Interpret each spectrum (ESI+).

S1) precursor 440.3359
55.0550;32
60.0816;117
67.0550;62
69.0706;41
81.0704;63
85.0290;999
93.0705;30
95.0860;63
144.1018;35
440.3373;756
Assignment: acylcarnitine; CAR 18:2;O; C25H45NO5; [M+H]+. It comes off at 2.8 min.
Peaks:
60.0816 C3H10N+
67.0550 C5H7+
69.0706 C5H9+
81.0704 C6H9+
85.0290 C4H5O2+
95.0860 C7H11+
440.3373 precursor

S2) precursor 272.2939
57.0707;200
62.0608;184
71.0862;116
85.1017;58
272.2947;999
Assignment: Likely formula C17H37NO ([M+H]+, ion C17H38NO+). Confidence 0.99. It comes off at 2.8 min.
Peaks:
57.0707 C4H9+
62.0608 C2H8NO+
71.0862 C5H11+
85.1017 C6H13+
272.2947 precursor
Structure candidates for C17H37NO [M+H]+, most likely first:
0.12 CCCCCCCCCCCCCC(C)NCCO (in silico)
0.10 2-pentadecoxyethanamine, CCCCCCCCCCCCCCCOCCN
0.78 not listed

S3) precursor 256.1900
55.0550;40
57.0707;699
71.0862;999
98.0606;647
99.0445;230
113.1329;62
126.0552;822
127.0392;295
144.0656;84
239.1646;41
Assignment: The ion is C14H26NO3+. Confidence 1.00. It comes off at 2.8 min.
Peaks:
55.0550 C4H7+
57.0707 C4H9+
71.0862 C5H11+
98.0606 C5H8NO+
99.0445 C5H7O2+
113.1329 C8H17+
126.0552 C6H8NO2+
127.0392 C6H7O3+
144.0656 C6H10NO3+
239.1646 C14H23O3+ loss of NH3

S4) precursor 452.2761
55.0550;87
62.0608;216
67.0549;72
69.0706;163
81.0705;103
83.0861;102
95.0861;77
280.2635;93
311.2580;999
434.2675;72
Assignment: Level 3: LPE 16:1 | C21H42NO7P | [M+H]+. It comes off at 2.8 min.
Peaks:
55.0550 C4H7+
62.0608 C2H8NO+
67.0549 C5H7+
69.0706 C5H9+
81.0705 C6H9+
83.0861 C6H11+
95.0861 C7H11+
280.2635 C18H34NO+
311.2580 C19H35O3+
434.2675 C21H41NO6P+ loss of H2O

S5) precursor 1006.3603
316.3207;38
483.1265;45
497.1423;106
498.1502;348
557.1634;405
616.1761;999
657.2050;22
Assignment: No annotation. It comes off at 2.9 min.

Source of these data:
Organism: Mus musculus
Acquired on: Q Exactive Plus
Study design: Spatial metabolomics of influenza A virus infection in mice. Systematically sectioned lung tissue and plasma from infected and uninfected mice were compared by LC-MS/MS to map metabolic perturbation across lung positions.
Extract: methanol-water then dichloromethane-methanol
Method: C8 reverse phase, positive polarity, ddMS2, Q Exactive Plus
Health: healthy
Treatment: uninfected control
Latitude and longitude as deposited: 35.19 N, 97.44 W
Material: lung tissue
Dataset: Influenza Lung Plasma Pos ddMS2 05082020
